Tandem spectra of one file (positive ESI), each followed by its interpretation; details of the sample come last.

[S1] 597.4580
main peaks (>20%):
133.0861 [C6H13O3+] / 89.0598 [C4H9O2+] / 85.1014 [C6H13+] / 71.0859 [C5H11+] / 57.0704 [C4H9+]
other peaks (<20%):
448.3504 / 447.3474 / 255.2320 / 227.1286 / 221.1387 / 177.1124 [C8H17O4+] / 134.0892 / 131.0705 / 117.0910 [C6H13O2+] / 113.1326 / 111.1170 / 107.0704 / 99.1169 / 99.0442 / 97.1013 / 90.0631 / 87.0442 [C4H7O2+] / 83.0858 / 73.0651 [C4H9O+] / 72.0892 / 69.0703 [C5H9+] / 58.0737 / 55.0548
-> C31H65O10+; most likely C31H64O10 as [M+H]+. No structure assigned. Likely class: Organooxygen compounds. RT 275 s.
Chance of each structure for C31H64O10 [M+H]+: 29% CCCCCCCCCCCCCOCCOCCOCCOCCOCCOCCOCCOCCOCCO; 6% CC(C)CCCCCCCCCCOCCOCCOCCOCCOCCOCCOCCOCCOCCO; 3% CCCCCCCCCCC(C)COCCOCCOCCOCCOCCOCCOCCOCCOCCO; 62% not listed

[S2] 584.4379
main peaks (>20%):
133.0860 [C6H13O3+] / 103.0390 [C4H7O3+] / 89.0598 [C4H9O2+] / 87.0442 [C4H7O2+] / 85.1013 [C6H13+] / 71.0859 [C5H11+] / 57.0704 [C4H9+]
other peaks (<20%):
447.3481 / 385.2069 [C16H33O10+] / 285.2414 [C17H33O3+] / 235.1178 [C10H19O6+] / 191.0914 [C8H15O5+] / 177.1122 [C8H17O4+] / 175.0968 [C8H15O4+] / 163.0967 [C7H15O4+] / 147.1017 [C7H15O3+] / 147.0653 [C6H11O4+] / 131.0704 [C6H11O3+] / 117.0912 [C6H13O2+] / 113.1326 [C8H17+] / 111.1170 [C8H15+] / 103.0754 [C5H11O2+] / 99.1169 [C7H15+] / 97.1012 [C7H13+] / 83.0856 [C6H11+] / 73.0650 [C4H9O+] / 69.0703 [C5H9+] / 59.0496 [C3H7O+]
-> C29H62NO10+; most likely C29H58O10 as [M+NH4]+. No structure assigned. Likely class: Carboxylic acids and derivatives. RT 275 s.
Chance of each structure for C29H58O10 [M+NH4]+: 50% CCCCCCCCCCCCCOCCOCCOCCOCCOCCOCCOCCOCC(=O)O; 50% not listed

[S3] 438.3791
main peaks (>20%):
421.3528 [C23H49O6+] / 239.1490 [C10H23O6+] / 133.0860 / 89.0598 / 85.1013 [C6H13+] / 71.0859 [C5H11+] / 57.0704 [C4H9+]
other peaks (<20%):
422.3562 / 271.2624 / 240.1524 / 195.1228 / 177.1123 / 151.0966 [C6H15O4+] / 134.0893 / 127.1481 / 125.1327 / 113.1325 / 111.1169 / 99.1169 [C7H15+] / 97.1012 / 90.0630 / 87.0441 / 86.1047 / 83.0857 / 73.0651 / 72.0892 / 69.0702 [C5H9+] / 58.0737
-> C23H52NO6+; most likely C23H48O6 as [M+NH4]+. No structure assigned. Likely class: Organooxygen compounds. RT 276 s.
Chance of each structure for C23H48O6 [M+NH4]+: 30% 2-[2-[2-[2-(2-tridecoxyethoxy)ethoxy]ethoxy]ethoxy]ethanol, CCCCCCCCCCCCCOCCOCCOCCOCCOCCO; 70% not listed

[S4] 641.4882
main peaks (>20%):
133.0860 [C6H13O3+] / 89.0598 [C4H9O2+] / 85.1013 [C6H13+] / 71.0859 [C5H11+] / 57.0704 [C4H9+]
other peaks (<20%):
448.3509 / 447.3476 / 221.1378 / 177.1123 [C8H17O4+] / 134.0892 / 131.0704 / 127.1483 / 117.0911 [C6H13O2+] / 113.1325 / 111.1169 / 107.0704 / 99.1169 / 99.0440 / 97.1013 / 95.0855 / 90.0631 / 87.0442 [C4H7O2+] / 86.1046 / 83.0857 / 81.0700 / 73.0651 [C4H9O+] / 72.0891 / 69.0703 [C5H9+]
-> C33H69O11+; most likely C33H68O11 as [M+H]+. No structure assigned. RT 277 s.
Chance of each structure for C33H68O11 [M+H]+: 30% C13-Alcohol-10-ethoxylate, CCCCCCCCCCCCCOCCOCCOCCOCCOCCOCCOCCOCCOCCOCCO; 7% CC(C)CCCCCCCCCCOCCOCCOCCOCCOCCOCCOCCOCCOCCOCCO; 63% not listed

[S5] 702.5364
main peaks (>20%):
133.0860 [C6H13O3+] / 89.0598 [C4H9O2+] / 85.1013 [C6H13+] / 71.0858 [C5H11+] / 57.0704 [C4H9+]
other peaks (<20%):
447.3455 / 315.2898 / 271.2643 / 221.1385 / 183.2107 / 177.1123 [C8H17O4+] / 175.0971 / 161.1176 / 134.0894 / 131.0704 / 127.1481 / 125.1327 / 117.0911 [C6H13O2+] / 113.1325 / 111.1170 / 99.1169 [C7H15+] / 97.1013 / 90.0631 / 87.0442 [C4H7O2+] / 83.0857 / 73.0651 [C4H9O+] / 72.0892 / 69.0702
-> C35H76NO12+; most likely C35H72O12 as [M+NH4]+. No structure assigned. RT 279 s.
Chance of each structure for C35H72O12 [M+NH4]+: 30% CCCCCCCCCCCCCOCCOCCOCCOCCOCCOCCOCCOCCOCCOCCOCCO; 8% CC(C)CCCCCCCCCCOCCOCCOCCOCCOCCOCCOCCOCCOCCOCCOCCO; 62% not listed

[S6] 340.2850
main peaks (>20%):
340.2850 [C20H38NO3+ (precursor)] / 298.2735 [C18H36NO2+] / 280.2632 [C18H34NO+] / 60.0448 [C2H6NO+]
other peaks (<20%):
322.2739 [C20H36NO2+] / 299.2771 / 281.2670 / 263.2367 [C18H31O+] / 245.2263 [C18H29+] / 172.1332 [C9H18NO2+] / 161.1326 [C12H17+] / 154.1227 [C9H16NO+] / 147.1168 [C11H15+] / 142.1591 [C9H20N+] / 137.0962 [C9H13O+] / 133.1012 [C10H13+] / 123.1168 [C9H15+] / 121.1011 [C9H13+] / 111.1168 [C8H15+] / 109.1012 [C8H13+] / 97.1012 [C7H13+] / 95.0856 [C7H11+] / 83.0857 [C6H11+] / 81.0700 [C6H9+] / 69.0702 [C5H9+] / 67.0546 [C5H7+] / 57.0704 [C4H9+] / 55.0547 [C4H7+]
-> C20H38NO3+; most likely C20H37NO3 as [M+H]+. No structure assigned. RT 279 s.

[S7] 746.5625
main peaks (>20%):
133.0860 [C6H13O3+] / 89.0598 [C4H9O2+] / 85.1013 [C6H13+] / 71.0859 [C5H11+] / 57.0704 [C4H9+]
other peaks (<20%):
447.3472 / 315.2892 / 271.2629 / 221.1387 / 183.2109 / 177.1123 [C8H17O4+] / 175.0968 / 161.1174 / 135.1017 / 134.0894 / 131.0704 / 127.1481 / 125.1324 / 117.0911 [C6H13O2+] / 113.1325 / 111.1170 / 99.1168 / 97.1013 / 90.0630 / 87.0442 [C4H7O2+] / 83.0857 / 73.0651 [C4H9O+] / 69.0702
-> C37H80NO13+; most likely C37H76O13 as [M+NH4]+. No structure assigned. RT 280 s.
Chance of each structure for C37H76O13 [M+NH4]+: 30% CCCCCCCCCCCCCOCCOCCOCCOCCOCCOCCOCCOCCOCCOCCOCCOCCO; 6% CC(C)CCCCCCCCCCOCCOCCOCCOCCOCCOCCOCCOCCOCCOCCOCCOCCO; 64% not listed

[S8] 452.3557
main peaks (>20%):
239.1490 [C10H23O6+] / 207.1229 [C9H19O5+] / 133.0860 [C6H13O3+] / 103.0754 [C5H11O2+] / 103.0390 [C4H7O3+] / 89.0598 [C4H9O2+] / 87.0442 [C4H7O2+] / 85.1013 [C6H13+] / 71.0859 [C5H11+] / 57.0704 [C4H9+]
other peaks (<20%):
447.3471 / 435.3771 / 253.1280 [C10H21O7+] / 235.1178 [C10H19O6+] / 177.1125 [C8H17O4+] / 163.0967 [C7H15O4+] / 151.0966 [C6H15O4+] / 147.0654 [C6H11O4+] / 131.0704 [C6H11O3+] / 121.0860 [C5H13O3+] / 109.1012 [C8H13+] / 107.0703 [C4H11O3+] / 99.1170 [C7H15+] / 97.1012 [C7H13+] / 95.0856 [C7H11+] / 83.0857 [C6H11+] / 69.0703 [C5H9+] / 59.0496 [C3H7O+]
-> C23H50NO7+; most likely C23H46O7 as [M+NH4]+. No structure assigned. Likely class: Carboxylic acids and derivatives. RT 281 s.
Chance of each structure for C23H46O7 [M+NH4]+: 30% CCCCCCCCCCCCCOCCOCCOCCOCCOCC(=O)O; 18% CCCCCCCCCCCCCOC(=O)COCCOCCOCCOCCO; 52% not listed

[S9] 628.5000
main peaks (>20%):
133.0860 [C6H13O3+] / 103.0390 / 89.0598 [C4H9O2+] / 85.1013 [C6H13+] / 71.0859 [C5H11+] / 57.0704 [C4H9+]
other peaks (<20%):
447.3468 / 415.2550 [C18H39O10+] / 221.1385 [C10H21O5+] / 177.1123 [C8H17O4+] / 147.0654 / 134.0893 / 131.0704 [C6H11O3+] / 125.1326 [C9H17+] / 117.0910 [C6H13O2+] / 113.1324 [C8H17+] / 111.1169 [C8H15+] / 107.0703 [C4H11O3+] / 103.0755 / 99.1169 [C7H15+] / 97.1013 [C7H13+] / 90.0631 / 87.0442 [C4H7O2+] / 83.0857 [C6H11+] / 73.0651 [C4H9O+] / 72.0892 / 69.0703 [C5H9+] / 59.0496
-> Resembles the [M+NH4]+ spectrum of Polidocanol (CCCCCCCCCCCCOCCOCCOCCOCCOCCOCCOCCOCCOCCO, m/z 600.4681); the precursor differs by +C2H4. Ion C32H70NO10+, neutral C32H66O10. Probably C2H4 more (chain two carbons longer, or two methyls); the site is not known. The formula is firmer than the structure. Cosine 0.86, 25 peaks. RT 282 s.

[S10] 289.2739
main peaks (>20%):
107.0703 [C4H11O3+] / 89.0598 / 85.1013 [C6H13+] / 71.0858 [C5H11+] / 57.0704 [C4H9+]
other peaks (<20%):
191.1793 / 127.1484 / 113.1326 / 108.0736 / 99.1169 [C7H15+] / 90.0631 / 86.1046 / 72.0891 / 69.0702 / 58.0737
-> C17H37O3+; most likely C17H36O3 as [M+H]+. No structure assigned. RT 282 s.
Chance of each structure for C17H36O3 [M+H]+: 27% 2-(2-tridecoxyethoxy)ethanol, CCCCCCCCCCCCCOCCOCCO; 73% not listed

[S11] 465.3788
main peaks (>20%):
133.0860 / 89.0598 / 71.0858 [C5H11+] / 57.0704 [C4H9+]
other peaks (<20%):
448.3498 / 447.3474 / 421.3533 [C23H49O6+] / 283.1748 [C12H27O7+] / 239.1490 [C10H23O6+] / 195.1228 / 177.1124 / 134.0892 / 131.0702 / 117.0911 / 113.1326 / 111.1171 / 107.0703 / 103.0755 / 103.0391 / 99.1169 / 99.0441 [C5H7O2+] / 97.1014 / 90.0630 / 87.0441 [C4H7O2+] / 85.1013 [C6H13+] / 83.0858 / 73.0651 / 69.0703
-> C25H53O7+; most likely C25H52O7 as [M+H]+. No structure assigned. RT 286 s.
Chance of each structure for C25H52O7 [M+H]+: 30% CCCCCCCCCCCCCOCCOCCOCCOCCOCCOCCO; 12% CC(C)CCCCCCCCCCOCCOCCOCCOCCOCCOCCO; 58% not listed

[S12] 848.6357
main peaks (>20%):
133.0861 [C6H13O3+] / 89.0598 [C4H9O2+] / 85.1013 [C6H13+] / 71.0859 [C5H11+] / 57.0704 [C4H9+]
other peaks (<20%):
448.3517 / 447.3481 [C28H47O4+] / 221.1390 / 197.2263 / 177.1124 [C8H17O4+] / 175.0968 / 161.1172 / 134.0894 / 131.0703 / 127.1481 / 117.0911 [C6H13O2+] / 113.1325 / 111.1170 / 107.0705 / 99.1170 [C7H15+] / 97.1013 / 90.0632 / 87.0442 [C4H7O2+] / 83.0857 / 73.0651 [C4H9O+] / 73.0288 / 69.0703 / 55.0548
-> C42H90NO15+; most likely C42H86O15 as [M+NH4]+. No structure assigned. RT 287 s.
Chance of each structure for C42H86O15 [M+NH4]+: 30% CCCCCCCCCCCCCCOCCOCCOCCOCCOCCOCCOCCOCCOCCOCCOCCOCCOCCOCCO; 70% not listed

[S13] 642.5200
main peaks (>20%):
133.0860 [C6H13O3+] / 89.0598 [C4H9O2+] / 85.1013 [C6H13+] / 73.0287 [C3H5O2+] / 71.0859 [C5H11+] / 57.0704 [C4H9+]
other peaks (<20%):
447.3482 / 415.2535 / 221.1379 / 177.1123 [C8H17O4+] / 134.0894 / 131.0703 / 117.0911 [C6H13O2+] / 113.1326 / 111.1167 / 103.0391 [C4H7O3+] / 99.1169 [C7H15+] / 99.0441 / 97.1012 [C7H13+] / 97.0649 / 95.0857 [C7H11+] / 90.0631 / 87.0441 [C4H7O2+] / 83.0857 [C6H11+] / 81.0701 [C6H9+] / 73.0652 [C4H9O+] / 69.0703 [C5H9+] / 59.0496
-> C33H72NO10+; most likely C33H68O10 as [M+NH4]+. No structure assigned. RT 292 s.
Chance of each structure for C33H68O10 [M+NH4]+: 30% CCCCCCCCCCCCCCCOCCOCCOCCOCCOCCOCCOCCOCCOCCO; 70% not listed

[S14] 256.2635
main peaks (>20%):
256.2635 [C16H34NO+ (precursor)]
other peaks (<20%):
219.2109 / 173.1006 / 163.1482 / 149.1326 / 139.1118 [C9H15O+] / 135.1170 [C10H15+] / 125.0961 / 121.1013 [C9H13+] / 111.0806 [C7H11O+] / 109.1012 [C8H13+] / 107.0856 [C8H11+] / 102.0914 [C5H12NO+] / 97.1013 [C7H13+] / 97.0649 [C6H9O+] / 95.0856 [C7H11+] / 93.0699 [C7H9+] / 88.0758 [C4H10NO+] / 87.0442 / 85.1012 [C6H13+] / 83.0856 [C6H11+] / 81.0701 [C6H9+] / 74.0602 [C3H8NO+] / 71.0859 [C5H11+] / 69.0702 [C5H9+] / 67.0546 [C5H7+] / 57.0704 [C4H9+] / 55.0547 [C4H7+]
-> C16H34NO+; most likely C16H33NO as [M+H]+. No structure assigned. RT 293 s.
Chance of each structure for C16H33NO [M+H]+: 23% Palmitamide, CCCCCCCCCCCCCCCC(N)=O; 77% not listed

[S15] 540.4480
main peaks (>20%):
133.0860 / 89.0598 / 85.1013 [C6H13+] / 71.0858 [C5H11+] / 57.0704 [C4H9+]
other peaks (<20%):
524.4241 / 523.4211 [C28H59O8+] / 447.3478 / 329.3050 / 327.2012 [C14H31O8+] / 285.2783 / 283.1750 / 239.1488 / 221.1389 / 197.2264 / 177.1123 / 134.0893 / 127.1482 / 117.0911 [C6H13O2+] / 111.1169 / 99.1168 / 97.1012 / 90.0630 / 87.0441 [C4H7O2+] / 83.0857 / 73.0651 [C4H9O+] / 69.0702 / 59.0496 [C3H7O+]
-> C28H62NO8+; most likely C28H58O8 as [M+NH4]+. No structure assigned. RT 294 s.
Chance of each structure for C28H58O8 [M+NH4]+: 48% CCCCCCCCCCCCCCOCCOCCOCCOCCOCCOCCOCCO; 52% not listed

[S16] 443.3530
main peaks (>20%):
443.3524 [C29H47O3+ (precursor)]
other peaks (<20%):
425.3418 [C29H45O2+] / 407.3311 [C29H43O+] / 379.3374 / 299.2574 / 239.1799 / 199.1481 [C15H19+] / 185.1325 [C14H17+] / 183.1169 / 161.1327 [C12H17+] / 159.1170 [C12H15+] / 157.1012 [C12H13+] / 147.1168 [C11H15+] / 145.1011 [C11H13+] / 135.1171 [C10H15+] / 133.1013 [C10H13+] / 127.0755 / 109.1013 [C8H13+] / 107.0855 [C8H11+] / 97.1013 [C7H13+] / 95.0856 [C7H11+] / 93.0700 [C7H9+] / 85.1013 / 83.0857 [C6H11+] / 81.0701 [C6H9+] / 71.0859 [C5H11+] / 69.0702 [C5H9+] / 57.0704 [C4H9+]
-> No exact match. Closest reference: cholestan-6-oxo-3,5-diol (LMST01010126), CC(C)CCCC(C)C1CCC2C3CC(=O)C4(O)CC(O)CCC4(C)C3CCC12C ([M+H-H2O]+ 401.3414), shifted by +42.0106 (+C2H2O). That gives C29H47O3+. Treat the relationship as a lead only. RT 296 s.

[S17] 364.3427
main peaks (>20%):
151.0966 [C6H15O4+] / 133.0860 / 89.0598 / 85.1013 [C6H13+] / 71.0859 [C5H11+] / 57.0704 [C4H9+]
other peaks (<20%):
348.3196 / 347.3166 [C20H43O4+] / 197.2265 / 158.9645 / 152.1001 / 134.0893 / 127.1481 / 113.1327 / 107.0704 [C4H11O3+] / 99.1167 / 97.1012 / 90.9767 / 90.0630 / 86.1044 / 83.0857 / 73.0287 / 72.0893 / 69.0702 / 58.0737
-> C20H46NO4+; most likely C20H42O4 as [M+NH4]+. No structure assigned. RT 296 s.
Chance of each structure for C20H42O4 [M+NH4]+: 44% 2-[2-(2-tetradecoxyethoxy)ethoxy]ethanol, CCCCCCCCCCCCCCOCCOCCOCCO; 56% not listed

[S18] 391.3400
main peaks (>20%):
195.1228 [C8H19O5+] / 149.0235 / 133.0861 / 89.0598 / 87.0442 [C4H7O2+] / 85.1013 [C6H13+] / 71.0859 [C5H11+] / 57.0704 [C4H9+]
other peaks (<20%):
391.3387 [C22H47O5+ (precursor)] / 196.1263 / 177.1125 / 175.0964 / 167.0338 / 151.0968 [C6H15O4+] / 150.0268 / 131.0853 / 131.0705 / 109.0650 / 107.0705 [C4H11O3+] / 99.1167 [C7H15+] / 97.1011 [C7H13+] / 95.0857 / 90.0631 / 83.0858 [C6H11+] / 81.0700 / 73.0286 / 72.0891 / 69.0702 [C5H9+]
-> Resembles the [M+H]+ spectrum of 3,6,9,12-Tetraoxatetracosan-1-ol (CCCCCCCCCCCCOCCOCCOCCOCCO, m/z 363.3105); the precursor differs by +C2H4. Likely C22H46O5, observed as [M+H]+. Likely change: C2H4 more (chain two carbons longer, or two methyls). Treat the relationship as a lead only. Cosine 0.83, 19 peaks. RT 297 s.

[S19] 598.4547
main peaks (>20%):
133.0861 [C6H13O3+] / 103.0391 [C4H7O3+] / 89.0598 [C4H9O2+] / 85.1014 [C6H13+] / 73.0287 [C3H5O2+] / 71.0859 [C5H11+] / 57.0704 [C4H9+]
other peaks (<20%):
447.3463 / 371.2290 [C16H35O9+] / 221.1384 [C10H21O5+] / 177.1124 [C8H17O4+] / 147.0654 / 131.0702 / 125.0959 / 117.0912 [C6H13O2+] / 103.0753 [C5H11O2+] / 99.1169 [C7H15+] / 97.1014 [C7H13+] / 97.0649 / 95.0855 [C7H11+] / 93.0700 / 90.0630 / 87.0442 [C4H7O2+] / 83.0860 [C6H11+] / 81.0701 [C6H9+] / 73.0651 [C4H9O+] / 69.0703 [C5H9+] / 59.0496 [C3H7O+]
-> C30H64NO10+; most likely C30H60O10 as [M+NH4]+. No structure assigned. Likely class: Carboxylic acids and derivatives. RT 298 s.
Chance of each structure for C30H60O10 [M+NH4]+: 18% CCCCCCCCCCCCCOCCOCCOCCOCCOCCOCCOCCOCCOC=O (in silico); 4% CCCCCCCCCCCCCOCCOCCOCCOCCOCCOCCOCCOCCC(=O)O; 78% not listed

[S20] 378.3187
main peaks (>20%):
151.0966 [C6H15O4+] / 133.0862 / 89.0598 / 85.1013 [C6H13+] / 73.0287 [C3H5O2+] / 71.0858 [C5H11+] / 57.0704 [C4H9+]
other peaks (<20%):
337.1046 / 333.3014 [C19H41O4+] / 195.1225 [C8H19O5+] / 179.0917 [C7H15O5+] / 161.0806 / 152.0999 / 129.0183 / 121.1014 / 109.1012 [C8H13+] / 107.0856 / 107.0703 [C4H11O3+] / 103.0756 [C5H11O2+] / 103.0389 [C4H7O3+] / 99.1167 [C7H15+] / 97.1012 [C7H13+] / 95.0855 [C7H11+] / 87.0443 [C4H7O2+] / 83.0856 [C6H11+] / 81.0700 / 69.0703 [C5H9+] / 59.0496
-> C20H44NO5+; most likely C20H40O5 as [M+NH4]+. No structure assigned. RT 300 s.
Chance of each structure for C20H40O5 [M+NH4]+: 17% CCCCCCCCCCCCCOCCOCCOCCOC=O (in silico); 83% not listed

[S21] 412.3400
main peaks (>20%):
227.1279 [C12H19O4+] / 165.0912 [C10H13O2+] / 133.0861 / 121.0649 [C8H9O+] / 109.1012 [C8H13+] / 95.0855 [C7H11+] / 93.0701 [C7H9+] / 89.0598 / 85.1014 [C6H13+] / 83.0857 [C6H11+] / 81.0701 [C6H9+] / 71.0859 [C5H11+] / 69.0703 [C5H9+] / 57.0704 [C4H9+]
other peaks (<20%):
393.3525 / 253.1956 / 228.1321 / 159.1171 [C12H15+] / 157.1013 [C12H13+] / 149.1326 [C11H17+] / 147.1170 [C11H15+] / 135.1172 [C10H15+] / 133.1014 [C10H13+] / 123.1170 [C9H15+] / 121.1011 [C9H13+] / 107.0856 [C8H11+] / 97.1013 [C7H13+] / 55.0547 [C4H7+]
-> C24H46NO4+; most likely C24H42O4 as [M+NH4]+. No structure assigned. RT 302 s.
Chance of each structure for C24H42O4 [M+NH4]+: 16% 2-[2-(2-dodecoxyethoxy)ethoxy]ethoxybenzene, CCCCCCCCCCCCOCCOCCOCCOc1ccccc1; 84% not listed

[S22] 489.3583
main peaks (>20%):
472.3499 / 471.3473 [C30H47O4+] / 411.3273 [C28H43O2+]
other peaks (<20%):
489.3581 [C30H49O5+ (precursor)] / 383.3316 [C27H43O+] / 339.2694 [C24H35O+] / 313.2740 [C19H37O3+] / 226.9511 / 217.1071 [C10H17O5+] / 216.9233 / 201.1485 [C11H21O3+] / 199.0968 [C10H15O4+] / 143.0703 [C7H11O3+] / 125.0597 [C7H9O2+] / 121.1012 [C9H13+] / 109.1012 [C8H13+] / 107.0854 [C8H11+] / 97.0649 [C6H9O+] / 95.0853 [C7H11+] / 95.0493 [C6H7O+] / 90.9766 / 89.0597 / 85.0648 [C5H9O+] / 83.0855 [C6H11+] / 81.0701 [C6H9+] / 71.0859 [C5H11+] / 69.0703 [C5H9+] / 57.0704 [C4H9+]
-> Best ion formula, uncertain: C30H49O5+. RT 304 s.

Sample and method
Organism: Homo sapiens
Instrument: Q Exactive
Study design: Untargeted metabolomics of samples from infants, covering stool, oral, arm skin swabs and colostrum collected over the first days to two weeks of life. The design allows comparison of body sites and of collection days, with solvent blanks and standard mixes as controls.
Sample: time: day 1; method: C18 reverse phase, positive ESI, Q Exactive; extract: ethanol-water (9:1); material: arm skin swab
Repository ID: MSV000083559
